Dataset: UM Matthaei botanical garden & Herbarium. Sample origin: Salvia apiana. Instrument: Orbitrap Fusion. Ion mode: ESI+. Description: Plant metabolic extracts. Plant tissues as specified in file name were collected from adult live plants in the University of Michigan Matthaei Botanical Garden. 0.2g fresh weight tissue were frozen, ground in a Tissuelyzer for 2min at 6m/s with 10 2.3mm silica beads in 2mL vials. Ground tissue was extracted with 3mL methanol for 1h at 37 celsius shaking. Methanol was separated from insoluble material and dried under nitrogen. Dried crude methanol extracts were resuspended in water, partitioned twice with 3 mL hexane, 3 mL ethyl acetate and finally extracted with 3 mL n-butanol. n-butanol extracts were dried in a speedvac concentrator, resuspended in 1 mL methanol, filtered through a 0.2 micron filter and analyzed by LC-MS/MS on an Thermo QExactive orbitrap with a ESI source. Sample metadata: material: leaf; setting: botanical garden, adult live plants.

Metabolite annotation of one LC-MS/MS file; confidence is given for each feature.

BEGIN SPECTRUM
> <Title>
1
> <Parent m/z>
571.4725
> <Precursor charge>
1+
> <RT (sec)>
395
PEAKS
55.0550 | 14 "C4H7+"
57.0707 | 9 "C4H9+"
67.0548 | 13 "C5H7+"
69.0705 | 32 "C5H9+"
71.0862 | 10 "C5H11+"
79.0548 | 14 "C6H7+"
81.0705 | 22 "C6H9+"
83.0861 | 38 "C6H11+"
93.0702 | 29 "C7H9+"
95.0858 | 28 "C7H11+"
97.1017 | 35 "C7H13+"
107.0858 | 17 "C8H11+"
109.1014 | 14 "C8H13+"
111.1172 | 15 "C8H15+"
119.0857 | 8 "C9H11+"
121.1012 | 21 "C9H13+"
135.1169 | 11 "C10H15+"
571.4733 | 100 "C37H63O4+ precursor"
END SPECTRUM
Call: Ion formula C37H63O4+; adduct and structure open. Estimated probability 0.99.

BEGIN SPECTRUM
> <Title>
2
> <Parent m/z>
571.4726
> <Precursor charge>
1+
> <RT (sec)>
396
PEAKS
55.0550 | 16 "C4H7+"
57.0706 | 16 "C4H9+"
67.0549 | 16 "C5H7+"
69.0706 | 28 "C5H9+"
71.0863 | 10 "C5H11+"
79.0548 | 16 "C6H7+"
81.0705 | 18 "C6H9+"
83.0861 | 31 "C6H11+"
85.1017 | 7 "C6H13+"
93.0704 | 18 "C7H9+"
95.0861 | 21 "C7H11+"
97.1018 | 34 "C7H13+"
107.0858 | 16 "C8H11+"
109.1016 | 10 "C8H13+"
111.1175 | 12 "C8H15+"
121.1011 | 27 "C9H13+"
135.1168 | 14 "C10H15+"
571.4731 | 100 "C37H63O4+ precursor"
END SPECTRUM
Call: Ion formula C37H63O4+; adduct and structure open. Estimated probability 0.99.

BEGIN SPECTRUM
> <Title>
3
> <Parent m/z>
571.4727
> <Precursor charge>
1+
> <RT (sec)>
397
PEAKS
55.0550 | 18 "C4H7+"
57.0707 | 16 "C4H9+"
67.0550 | 16 "C5H7+"
69.0705 | 40 "C5H9+"
71.0861 | 14 "C5H11+"
79.0548 | 17 "C6H7+"
81.0705 | 25 "C6H9+"
83.0861 | 42 "C6H11+"
93.0704 | 26 "C7H9+"
95.0860 | 26 "C7H11+"
97.1017 | 44 "C7H13+"
105.0704 | 12 "C8H9+"
107.0860 | 19 "C8H11+"
111.1173 | 19 "C8H15+"
121.1011 | 33 "C9H13+"
133.1010 | 12 "C10H13+"
135.1169 | 15 "C10H15+"
571.4717 | 100 "C37H63O4+ precursor"
END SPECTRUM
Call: Ion formula C37H63O4+; adduct and structure open. Likely class: Glycerolipids. Estimated probability 0.99.

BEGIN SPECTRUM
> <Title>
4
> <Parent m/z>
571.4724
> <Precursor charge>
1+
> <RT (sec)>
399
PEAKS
55.0550 | 16 "C4H7+"
57.0706 | 12 "C4H9+"
67.0550 | 17 "C5H7+"
69.0704 | 25 "C5H9+"
71.0862 | 11 "C5H11+"
81.0705 | 16 "C6H9+"
83.0861 | 27 "C6H11+"
93.0703 | 20 "C7H9+"
95.0860 | 16 "C7H11+"
97.1017 | 36 "C7H13+"
107.0856 | 22 "C8H11+"
109.1016 | 9 "C8H13+"
111.1172 | 19 "C8H15+"
121.1013 | 28 "C9H13+"
135.1168 | 11 "C10H15+"
161.1327 | 9 "C12H17+"
261.2218 | 10 "C18H29O+"
571.4714 | 100 "C37H63O4+ precursor"
END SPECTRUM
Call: Ion formula C37H63O4+; adduct and structure open. Estimated probability 0.99.

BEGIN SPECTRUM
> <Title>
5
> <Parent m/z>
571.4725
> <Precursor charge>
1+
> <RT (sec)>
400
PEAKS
55.0551 | 13 "C4H7+"
57.0707 | 13 "C4H9+"
67.0550 | 15 "C5H7+"
69.0706 | 38 "C5H9+"
71.0863 | 14 "C5H11+"
79.0548 | 13 "C6H7+"
81.0703 | 29 "C6H9+"
83.0860 | 39 "C6H11+"
93.0704 | 26 "C7H9+"
95.0861 | 22 "C7H11+"
97.1015 | 34 "C7H13+"
107.0858 | 13 "C8H11+"
111.1172 | 14 "C8H15+"
121.1016 | 29 "C9H13+"
133.1010 | 8 "C10H13+"
135.1168 | 15 "C10H15+"
261.2220 | 11 "C18H29O+"
571.4721 | 100 "C37H63O4+ precursor"
END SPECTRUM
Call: Ion formula C37H63O4+; adduct and structure open. Estimated probability 0.99.

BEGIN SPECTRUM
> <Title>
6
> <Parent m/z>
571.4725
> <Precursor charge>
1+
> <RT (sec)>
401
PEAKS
55.0550 | 15 "C4H7+"
57.0707 | 19 "C4H9+"
67.0548 | 21 "C5H7+"
69.0706 | 36 "C5H9+"
71.0861 | 14 "C5H11+"
79.0548 | 15 "C6H7+"
81.0703 | 27 "C6H9+"
83.0860 | 44 "C6H11+"
93.0705 | 29 "C7H9+"
95.0859 | 25 "C7H11+"
97.1016 | 41 "C7H13+"
107.0858 | 19 "C8H11+"
109.1014 | 16 "C8H13+"
111.1171 | 14 "C8H15+"
121.1013 | 23 "C9H13+"
133.1013 | 11 "C10H13+"
135.1168 | 16 "C10H15+"
571.4720 | 100 "C37H63O4+ precursor"
END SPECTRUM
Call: Ion formula C37H63O4+; adduct and structure open. Estimated probability 0.99.

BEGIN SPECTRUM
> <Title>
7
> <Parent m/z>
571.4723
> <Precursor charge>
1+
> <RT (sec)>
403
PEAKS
55.0550 | 14 "C4H7+"
57.0707 | 16 "C4H9+"
67.0549 | 15 "C5H7+"
69.0705 | 29 "C5H9+"
71.0861 | 10 "C5H11+"
79.0548 | 11 "C6H7+"
81.0704 | 19 "C6H9+"
83.0861 | 34 "C6H11+"
93.0703 | 19 "C7H9+"
95.0860 | 17 "C7H11+"
97.1015 | 37 "C7H13+"
107.0861 | 12 "C8H11+"
109.1017 | 12 "C8H13+"
111.1171 | 16 "C8H15+"
121.1012 | 27 "C9H13+"
133.1015 | 11 "C10H13+"
135.1169 | 13 "C10H15+"
571.4721 | 100 "C37H63O4+ precursor"
END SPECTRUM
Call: Ion formula C37H63O4+; adduct and structure open. Estimated probability 0.99.

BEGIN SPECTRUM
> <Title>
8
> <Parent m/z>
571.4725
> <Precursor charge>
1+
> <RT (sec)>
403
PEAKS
55.0550 | 17 "C4H7+"
57.0706 | 14 "C4H9+"
67.0550 | 16 "C5H7+"
69.0706 | 39 "C5H9+"
71.0862 | 14 "C5H11+"
79.0548 | 15 "C6H7+"
81.0705 | 20 "C6H9+"
83.0861 | 44 "C6H11+"
93.0702 | 22 "C7H9+"
95.0859 | 29 "C7H11+"
97.1015 | 45 "C7H13+"
107.0860 | 15 "C8H11+"
109.1015 | 11 "C8H13+"
111.1173 | 20 "C8H15+"
121.1016 | 23 "C9H13+"
135.1172 | 12 "C10H15+"
149.1326 | 9 "C11H17+"
571.4725 | 100 "C37H63O4+ precursor"
END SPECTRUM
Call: Ion formula C37H63O4+; adduct and structure open. Estimated probability 0.99.

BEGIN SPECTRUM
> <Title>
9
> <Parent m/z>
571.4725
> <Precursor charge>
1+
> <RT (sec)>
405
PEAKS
55.0550 | 14 "C4H7+"
57.0705 | 14 "C4H9+"
67.0549 | 14 "C5H7+"
69.0707 | 33 "C5H9+"
71.0862 | 13 "C5H11+"
79.0548 | 9 "C6H7+"
81.0705 | 28 "C6H9+"
83.0862 | 34 "C6H11+"
91.0549 | 11 "C7H7+"
93.0703 | 22 "C7H9+"
95.0861 | 26 "C7H11+"
97.1016 | 31 "C7H13+"
107.0857 | 17 "C8H11+"
111.1172 | 13 "C8H15+"
121.1015 | 23 "C9H13+"
135.1169 | 14 "C10H15+"
261.2210 | 12 "C18H29O+"
571.4722 | 100 "C37H63O4+ precursor"
END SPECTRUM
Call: Ion formula C37H63O4+; adduct and structure open. Estimated probability 0.99.

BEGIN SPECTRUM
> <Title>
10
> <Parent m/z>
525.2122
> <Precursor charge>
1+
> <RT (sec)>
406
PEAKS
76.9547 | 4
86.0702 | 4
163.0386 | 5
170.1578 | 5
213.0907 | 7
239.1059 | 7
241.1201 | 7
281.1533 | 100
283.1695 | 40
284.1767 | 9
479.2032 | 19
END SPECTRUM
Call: Unassigned.

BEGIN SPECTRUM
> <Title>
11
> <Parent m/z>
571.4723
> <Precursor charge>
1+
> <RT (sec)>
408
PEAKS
55.0550 | 15 "C4H7+"
57.0706 | 14 "C4H9+"
67.0549 | 18 "C5H7+"
69.0706 | 31 "C5H9+"
71.0861 | 14 "C5H11+"
79.0549 | 24 "C6H7+"
81.0705 | 21 "C6H9+"
83.0860 | 46 "C6H11+"
93.0704 | 29 "C7H9+"
95.0860 | 27 "C7H11+"
97.1016 | 44 "C7H13+"
107.0857 | 17 "C8H11+"
111.1171 | 14 "C8H15+"
119.0858 | 12 "C9H11+"
121.1012 | 27 "C9H13+"
135.1169 | 18 "C10H15+"
149.1327 | 13 "C11H17+"
571.4717 | 100 "C37H63O4+ precursor"
END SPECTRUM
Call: Ion formula C37H63O4+; adduct and structure open. Estimated probability 0.99.

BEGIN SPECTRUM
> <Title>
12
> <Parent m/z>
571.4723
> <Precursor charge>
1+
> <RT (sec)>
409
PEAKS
55.0550 | 12 "C4H7+"
57.0707 | 16 "C4H9+"
67.0549 | 19 "C5H7+"
69.0706 | 32 "C5H9+"
71.0862 | 16 "C5H11+"
79.0548 | 18 "C6H7+"
81.0704 | 25 "C6H9+"
83.0861 | 38 "C6H11+"
93.0703 | 22 "C7H9+"
95.0860 | 19 "C7H11+"
97.1016 | 33 "C7H13+"
107.0860 | 17 "C8H11+"
109.1016 | 11 "C8H13+"
111.1172 | 14 "C8H15+"
121.1012 | 27 "C9H13+"
135.1171 | 14 "C10H15+"
261.2208 | 9 "C18H29O+"
571.4719 | 100 "C37H63O4+ precursor"
END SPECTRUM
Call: Ion formula C37H63O4+; adduct and structure open. Estimated probability 0.99.

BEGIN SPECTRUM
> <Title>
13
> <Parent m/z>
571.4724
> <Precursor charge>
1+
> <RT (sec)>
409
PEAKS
55.0551 | 19 "C4H7+"
57.0707 | 21 "C4H9+"
67.0551 | 23 "C5H7+"
69.0705 | 38 "C5H9+"
71.0860 | 11 "C5H11+"
79.0549 | 23 "C6H7+"
81.0704 | 25 "C6H9+"
83.0861 | 51 "C6H11+"
93.0703 | 27 "C7H9+"
95.0860 | 28 "C7H11+"
97.1015 | 43 "C7H13+"
107.0860 | 20 "C8H11+"
109.1017 | 13 "C8H13+"
111.1171 | 13 "C8H15+"
119.0858 | 15 "C9H11+"
121.1012 | 34 "C9H13+"
135.1168 | 10 "C10H15+"
571.4713 | 100 "C37H63O4+ precursor"
END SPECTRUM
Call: Ion formula C37H63O4+; adduct and structure open. Likely class: Glycerolipids. Estimated probability 0.99.

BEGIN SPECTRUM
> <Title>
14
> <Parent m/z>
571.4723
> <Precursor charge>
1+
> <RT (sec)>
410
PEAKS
55.0550 | 19 "C4H7+"
57.0707 | 14 "C4H9+"
67.0549 | 18 "C5H7+"
69.0706 | 34 "C5H9+"
71.0861 | 13 "C5H11+"
79.0549 | 17 "C6H7+"
81.0704 | 27 "C6H9+"
83.0861 | 43 "C6H11+"
93.0702 | 27 "C7H9+"
95.0858 | 25 "C7H11+"
97.1015 | 46 "C7H13+"
107.0860 | 14 "C8H11+"
109.1015 | 13 "C8H13+"
111.1172 | 17 "C8H15+"
121.1015 | 26 "C9H13+"
135.1169 | 17 "C10H15+"
261.2216 | 15 "C18H29O+"
571.4714 | 100 "C37H63O4+ precursor"
END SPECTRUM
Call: Ion formula C37H63O4+; adduct and structure open. Estimated probability 0.99.

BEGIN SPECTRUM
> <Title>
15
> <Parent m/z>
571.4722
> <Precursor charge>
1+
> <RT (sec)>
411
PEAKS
55.0551 | 14 "C4H7+"
57.0706 | 11 "C4H9+"
67.0550 | 12 "C5H7+"
69.0706 | 22 "C5H9+"
71.0862 | 10 "C5H11+"
79.0549 | 18 "C6H7+"
81.0704 | 19 "C6H9+"
83.0861 | 34 "C6H11+"
93.0703 | 21 "C7H9+"
95.0862 | 17 "C7H11+"
97.1014 | 37 "C7H13+"
107.0859 | 14 "C8H11+"
109.1017 | 12 "C8H13+"
111.1172 | 15 "C8H15+"
121.1015 | 24 "C9H13+"
135.1170 | 9 "C10H15+"
149.1322 | 8 "C11H17+"
571.4716 | 100 "C37H63O4+ precursor"
END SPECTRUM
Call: Ion formula C37H63O4+; adduct and structure open. Likely class: Glycerolipids. Estimated probability 0.99.

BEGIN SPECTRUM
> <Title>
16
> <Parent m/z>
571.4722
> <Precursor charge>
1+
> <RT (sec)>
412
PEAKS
55.0550 | 23 "C4H7+"
57.0706 | 18 "C4H9+"
67.0548 | 20 "C5H7+"
69.0705 | 30 "C5H9+"
71.0862 | 9 "C5H11+"
79.0549 | 17 "C6H7+"
81.0704 | 28 "C6H9+"
83.0860 | 42 "C6H11+"
93.0701 | 22 "C7H9+"
95.0858 | 23 "C7H11+"
97.1016 | 39 "C7H13+"
107.0860 | 14 "C8H11+"
109.1017 | 15 "C8H13+"
111.1172 | 15 "C8H15+"
121.1013 | 24 "C9H13+"
135.1170 | 15 "C10H15+"
261.2211 | 9 "C18H29O+"
571.4719 | 100 "C37H63O4+ precursor"
END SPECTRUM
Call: Ion formula C37H63O4+; adduct and structure open. Estimated probability 0.99.

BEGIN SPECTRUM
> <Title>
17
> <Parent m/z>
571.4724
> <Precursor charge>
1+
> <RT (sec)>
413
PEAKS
55.0550 | 15 "C4H7+"
57.0706 | 13 "C4H9+"
67.0550 | 15 "C5H7+"
69.0706 | 25 "C5H9+"
71.0863 | 11 "C5H11+"
79.0549 | 14 "C6H7+"
81.0704 | 28 "C6H9+"
83.0861 | 33 "C6H11+"
91.0547 | 8 "C7H7+"
93.0700 | 18 "C7H9+"
95.0859 | 14 "C7H11+"
97.1016 | 34 "C7H13+"
107.0858 | 13 "C8H11+"
109.1016 | 9 "C8H13+"
111.1171 | 14 "C8H15+"
121.1014 | 22 "C9H13+"
135.1169 | 13 "C10H15+"
571.4718 | 100 "C37H63O4+ precursor"
END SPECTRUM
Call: Ion formula C37H63O4+; adduct and structure open. Estimated probability 0.99.

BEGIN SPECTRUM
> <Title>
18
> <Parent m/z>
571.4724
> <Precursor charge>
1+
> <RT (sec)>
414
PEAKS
55.0550 | 21 "C4H7+"
57.0706 | 13 "C4H9+"
67.0550 | 18 "C5H7+"
69.0705 | 25 "C5H9+"
79.0548 | 19 "C6H7+"
81.0705 | 30 "C6H9+"
83.0862 | 36 "C6H11+"
93.0702 | 17 "C7H9+"
95.0860 | 24 "C7H11+"
97.1016 | 39 "C7H13+"
107.0857 | 17 "C8H11+"
109.1013 | 14 "C8H13+"
111.1169 | 15 "C8H15+"
121.1014 | 22 "C9H13+"
133.1011 | 10 "C10H13+"
135.1167 | 11 "C10H15+"
149.1327 | 9 "C11H17+"
571.4722 | 100 "C37H63O4+ precursor"
END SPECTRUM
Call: Ion formula C37H63O4+; adduct and structure open. Estimated probability 0.99.

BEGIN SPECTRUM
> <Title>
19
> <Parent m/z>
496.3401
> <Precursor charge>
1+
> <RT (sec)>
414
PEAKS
82.8703 | 4
86.0970 | 8 "C5H12N+"
104.1074 | 89 "C5H14NO+"
184.0732 | 100 "C5H15NO4P+"
278.8909 | 4
299.2042 | 4
332.7570 | 3
336.6938 | 4
366.0945 | 3
478.3310 | 9 "C24H49NO6P+ loss of H2O"
496.3403 | 30 "C24H51NO7P+ precursor"
END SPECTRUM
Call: Fragments are those of a lysophosphatidylcholine. Mass fits LPC 16:0, C24H50NO7P, as [M+H]+. Branching and the place of the chain on the backbone are not determined.

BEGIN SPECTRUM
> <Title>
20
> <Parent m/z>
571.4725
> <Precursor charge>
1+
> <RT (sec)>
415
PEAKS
55.0550 | 20 "C4H7+"
57.0706 | 14 "C4H9+"
67.0550 | 15 "C5H7+"
69.0707 | 31 "C5H9+"
71.0862 | 14 "C5H11+"
79.0547 | 20 "C6H7+"
81.0705 | 29 "C6H9+"
83.0861 | 46 "C6H11+"
93.0704 | 27 "C7H9+"
95.0860 | 19 "C7H11+"
97.1016 | 41 "C7H13+"
107.0860 | 18 "C8H11+"
109.1013 | 11 "C8H13+"
111.1173 | 14 "C8H15+"
121.1013 | 26 "C9H13+"
135.1169 | 14 "C10H15+"
147.1168 | 8 "C11H15+"
571.4716 | 100 "C37H63O4+ precursor"
END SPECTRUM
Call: Ion formula C37H63O4+; adduct and structure open. Estimated probability 0.99.

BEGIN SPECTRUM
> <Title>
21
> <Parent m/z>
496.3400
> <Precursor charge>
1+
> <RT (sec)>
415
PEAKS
86.0972 | 8 "C5H12N+"
104.1073 | 77 "C5H14NO+"
184.0733 | 100 "C5H15NO4P+"
478.3297 | 13 "C24H49NO6P+ loss of H2O"
496.3398 | 32 "C24H51NO7P+ precursor"
END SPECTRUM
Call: [M+H]+ of LPC 16:0, C24H50NO7P (rule-based lipid annotation).

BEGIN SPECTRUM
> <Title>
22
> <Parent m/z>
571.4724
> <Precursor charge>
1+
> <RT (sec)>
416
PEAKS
55.0549 | 19 "C4H7+"
57.0707 | 12 "C4H9+"
67.0550 | 19 "C5H7+"
69.0706 | 31 "C5H9+"
71.0863 | 13 "C5H11+"
79.0547 | 17 "C6H7+"
81.0704 | 22 "C6H9+"
83.0861 | 37 "C6H11+"
93.0701 | 23 "C7H9+"
95.0858 | 25 "C7H11+"
97.1015 | 41 "C7H13+"
105.0702 | 9 "C8H9+"
107.0859 | 16 "C8H11+"
109.1016 | 11 "C8H13+"
111.1169 | 15 "C8H15+"
121.1012 | 23 "C9H13+"
135.1171 | 12 "C10H15+"
571.4720 | 100 "C37H63O4+ precursor"
END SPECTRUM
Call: Ion formula C37H63O4+; adduct and structure open. Estimated probability 0.99.

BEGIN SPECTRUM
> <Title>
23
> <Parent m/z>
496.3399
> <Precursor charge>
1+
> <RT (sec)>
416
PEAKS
86.0970 | 7 "C5H12N+"
104.1073 | 74 "C5H14NO+"
184.0732 | 100 "C5H15NO4P+"
313.2743 | 4
478.3272 | 11 "C24H49NO6P+ loss of H2O"
496.3391 | 32 "C24H51NO7P+ precursor"
END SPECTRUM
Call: Lipid: LPC 16:0 (C24H50NO7P, [M+H]+).

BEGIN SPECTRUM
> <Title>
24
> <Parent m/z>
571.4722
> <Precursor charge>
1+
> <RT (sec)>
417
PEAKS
55.0550 | 15 "C4H7+"
57.0706 | 16 "C4H9+"
67.0548 | 18 "C5H7+"
69.0705 | 32 "C5H9+"
71.0861 | 7 "C5H11+"
79.0547 | 17 "C6H7+"
81.0706 | 22 "C6H9+"
83.0860 | 34 "C6H11+"
93.0705 | 23 "C7H9+"
95.0859 | 18 "C7H11+"
97.1015 | 39 "C7H13+"
105.0700 | 7 "C8H9+"
107.0857 | 16 "C8H11+"
109.1015 | 11 "C8H13+"
111.1172 | 14 "C8H15+"
121.1013 | 21 "C9H13+"
135.1167 | 20 "C10H15+"
571.4718 | 100 "C37H63O4+ precursor"
END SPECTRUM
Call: Ion formula C37H63O4+; adduct and structure open. Estimated probability 0.99.

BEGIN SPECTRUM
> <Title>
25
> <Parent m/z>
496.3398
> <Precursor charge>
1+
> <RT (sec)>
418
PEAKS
60.0816 | 2
86.0967 | 7 "C5H12N+"
104.1073 | 86 "C5H14NO+"
184.0733 | 100 "C5H15NO4P+"
313.2734 | 3
478.3286 | 11 "C24H49NO6P+ loss of H2O"
496.3394 | 38 "C24H51NO7P+ precursor"
END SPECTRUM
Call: Fragments are those of a lysophosphatidylcholine. Mass fits LPC 16:0, C24H50NO7P, as [M+H]+.

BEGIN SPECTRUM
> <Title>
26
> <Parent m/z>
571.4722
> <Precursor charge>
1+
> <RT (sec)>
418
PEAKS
55.0551 | 14 "C4H7+"
57.0706 | 13 "C4H9+"
67.0550 | 16 "C5H7+"
69.0706 | 29 "C5H9+"
79.0548 | 10 "C6H7+"
81.0707 | 22 "C6H9+"
83.0860 | 39 "C6H11+"
93.0704 | 17 "C7H9+"
95.0858 | 21 "C7H11+"
97.1017 | 31 "C7H13+"
107.0860 | 10 "C8H11+"
109.1015 | 9 "C8H13+"
111.1174 | 12 "C8H15+"
119.0856 | 8 "C9H11+"
121.1014 | 25 "C9H13+"
135.1168 | 17 "C10H15+"
147.1168 | 9 "C11H15+"
571.4724 | 100 "C37H63O4+ precursor"
END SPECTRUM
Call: Ion formula C37H63O4+; adduct and structure open. Likely class: Glycerolipids. Estimated probability 0.99.

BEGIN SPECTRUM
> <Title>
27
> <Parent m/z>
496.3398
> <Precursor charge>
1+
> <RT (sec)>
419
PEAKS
86.0970 | 8 "C5H12N+"
104.1073 | 86 "C5H14NO+"
184.0733 | 100 "C5H15NO4P+"
313.2739 | 3
478.3296 | 11 "C24H49NO6P+ loss of H2O"
496.3395 | 31 "C24H51NO7P+ precursor"
END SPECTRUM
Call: Level 3: LPC 16:0 | C24H50NO7P | [M+H]+.

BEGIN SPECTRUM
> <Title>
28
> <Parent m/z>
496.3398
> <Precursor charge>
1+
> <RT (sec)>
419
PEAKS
86.0970 | 6 "C5H12N+"
104.1073 | 78 "C5H14NO+"
184.0732 | 100 "C5H15NO4P+"
313.2734 | 2
478.3295 | 11 "C24H49NO6P+ loss of H2O"
496.3397 | 33 "C24H51NO7P+ precursor"
END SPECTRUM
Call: LPC 16:0, C24H50NO7P, [M+H]+; lysophosphatidylcholine by its class-specific fragments.

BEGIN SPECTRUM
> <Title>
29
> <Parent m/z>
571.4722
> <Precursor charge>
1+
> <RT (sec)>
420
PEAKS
55.0550 | 20 "C4H7+"
57.0707 | 15 "C4H9+"
67.0549 | 15 "C5H7+"
69.0705 | 35 "C5H9+"
71.0861 | 15 "C5H11+"
79.0548 | 14 "C6H7+"
81.0705 | 21 "C6H9+"
83.0860 | 49 "C6H11+"
93.0703 | 27 "C7H9+"
95.0859 | 28 "C7H11+"
97.1016 | 41 "C7H13+"
107.0858 | 12 "C8H11+"
109.1015 | 11 "C8H13+"
111.1168 | 18 "C8H15+"
119.0858 | 12 "C9H11+"
121.1013 | 21 "C9H13+"
135.1171 | 12 "C10H15+"
571.4719 | 100 "C37H63O4+ precursor"
END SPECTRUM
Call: Ion formula C37H63O4+; adduct and structure open. Likely class: Glycerolipids. Estimated probability 0.99.
